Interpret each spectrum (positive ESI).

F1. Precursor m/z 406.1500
**TALL (above 20% of base peak)** 303.086 [C16H15O6+] 151.039 [C8H7O3+] 104.071 [C4H10NO2+]
**MEDIUM (5-20%)** 199.097 [C10H15O4+] 167.070 [C9H11O3+]
**SHORT (below 5%)** 139.039 123.044 [C7H7O2+]
Annotation: Likely formula C20H23NO8 ([M+H]+, ion C20H24NO8+). Likely class: Flavonoids. Retention 3.2 min.
Chance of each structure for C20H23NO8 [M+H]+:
O=C(O)CCCNCc1c(O)cc(O)c2c1OC(c1ccc(O)c(O)c1)C(O)C2 (in silico), p=0.20
something else, p=0.80

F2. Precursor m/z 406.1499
**TALL (above 20% of base peak)** 303.086 [C16H15O6+] 104.071 [C4H10NO2+]
**MEDIUM (5-20%)** 151.039 [C8H7O3+]
**SHORT (below 5%)** 123.044
Annotation: Ion formula C20H24NO8+; adduct and structure open. Likely class: Flavonoids. Retention 3.6 min.

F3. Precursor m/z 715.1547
**TALL (above 20% of base peak)** 715.154 [C25H30F3N4O17+ (precursor)] 697.144 [C25H28F3N4O16+ loss of H2O] 541.100 413.075 395.065 377.054 333.028 147.044 [C9H7O2+]
**MEDIUM (5-20%)** 569.119 551.105 533.097 523.090 507.083 489.067 361.088 359.043 333.062 331.048 315.017 307.049 239.022 [C5H5F2N4O5+] 119.049 [C8H7O+]
**SHORT (below 5%)** 559.115 515.085 491.082 425.153 367.052 351.040 349.061 289.036 221.012
Annotation: Formula only (level 4): ion C25H30F3N4O17+; adduct uncertain. Retention 3.7 min.

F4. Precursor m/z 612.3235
**TALL (above 20% of base peak)** 253.179 [C15H25O3+] 235.169 [C15H23O2+] 217.159 [C15H21O+] 189.164 [C14H21+] 147.117 [C11H15+]
**MEDIUM (5-20%)** 598.550 397.220 363.662 349.682 336.926 336.871 335.872 191.181 125.097 [C8H13O+] 111.081 [C7H11O+] 109.102 [C8H13+] 107.086 [C8H11+]
**SHORT (below 5%)** 369.876 87.981
Annotation: Likely formula C27H46O14 ([M+NH4]+, ion C27H50NO14+). Retention 4.6 min.

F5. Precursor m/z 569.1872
**TALL (above 20% of base peak)** 497.148 479.136 467.135 [C25H23O9+] 461.122 449.123 [C25H21O8+] 437.122 [C24H21O8+] 431.135 [C22H23O9+] 419.112 [C24H19O7+] 413.124 407.112 [C23H19O7+] 401.123 [C21H21O8+] 395.113 383.113 365.102 353.101 301.071 [C16H13O6+] 289.070 [C15H13O6+] 107.050 [C7H7O+]
**MEDIUM (5-20%)** 533.165 [C26H29O12+ loss of 2 H2O] 515.156 [C26H27O11+ loss of 3 H2O] 485.144 [C25H25O10+ loss of CH8O4] 455.135 [C24H23O9+] 377.100 355.082 343.082 [C18H15O7+] 341.101 329.102 [C18H17O6+] 317.102 [C17H17O6+] 313.071 [C17H13O6+] 311.092 [C18H15O5+] 299.091 [C17H15O5+] 277.071 [C14H13O6+] 271.060 [C15H11O5+] 259.060 [C14H11O5+] 247.060 [C13H11O5+] 235.061 [C12H11O5+]
Annotation: Likely formula C26H32O14 ([M+H]+, ion C26H33O14+). Retention 4.7 min.

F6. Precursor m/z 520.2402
**TALL (above 20% of base peak)** 195.102 [C11H15O3+] 167.070 [C9H11O3+] 147.065 [C6H11O4+] 129.055 [C6H9O3+] 85.029 [C4H5O2+] 71.050 [C4H7O+]
**MEDIUM (5-20%)** 305.138 287.128 249.112 [C14H17O4+] 237.112 [C13H17O4+] 221.117 [C13H17O3+] 219.102 [C13H15O3+] 207.102 [C12H15O3+] 187.076 [C12H11O2+] 180.087 [C6H14NO5+] 164.092 [C6H14NO4+] 163.075 [C10H11O2+]
**SHORT (below 5%)** 247.096 [C14H15O4+] 245.118 [C15H17O3+] 231.102 225.111 162.076 [C6H12NO4+] 146.081 145.050 127.039 [C6H7O3+] 111.044 [C6H7O2+] 75.045 [C3H7O2+] 57.034 [C3H5O+]
Annotation: Likely formula C23H34O12 ([M+NH4]+, ion C23H38NO12+). Likely class: Organooxygen compounds. Retention 4.9 min.
Chance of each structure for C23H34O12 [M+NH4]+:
CC=Cc1cc(OC)c(OC2OC(COC3OC(C)C(O)C(O)C3O)C(O)C(O)C2O)c(OC)c1, p=0.26
something else, p=0.74

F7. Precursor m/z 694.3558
**TALL (above 20% of base peak)** 676.344 [C35H46N7O7+ loss of H2O] 563.261 [C29H35N6O6+] 529.277 [C26H37N6O6+] 416.193 [C20H26N5O5+] 352.165 [C20H22N3O3+] 276.134 [C14H18N3O3+] 273.160 [C16H21N2O2+] 212.103 [C9H14N3O3+] 205.097 [C11H13N2O2+] 120.081 [C8H10N+] 86.097 [C5H12N+]
**MEDIUM (5-20%)** 648.350 [C34H46N7O6+ loss of CH2O2] 631.324 [C34H43N6O6+ loss of CH5NO2] 548.288 [C30H38N5O5+] 518.239 [C28H32N5O5+] 491.266 427.234 423.202 420.228 401.218 359.171 333.155 332.160 [C17H22N3O4+] 325.187 318.181 [C17H24N3O3+] 314.150 [C17H20N3O3+] 307.144 [C19H19N2O2+] 297.192 288.134 [C15H18N3O3+] 261.160 [C15H21N2O2+] 254.149 [C12H20N3O3+] 233.165 [C14H21N2O+] 231.113 [C13H15N2O2+] 230.113 [C9H16N3O4+] 219.113 [C12H15N2O2+] 177.102 [C10H13N2O+]
Annotation: Likely formula C35H47N7O8 ([M+H]+, ion C35H48N7O8+). Likely class: Carboxylic acids and derivatives. Retention 6.7 min.

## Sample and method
Species: Jatropha podagrica
Acquired on: Orbitrap Fusion
Material: leaf
Setting: botanical garden, adult live plants
Data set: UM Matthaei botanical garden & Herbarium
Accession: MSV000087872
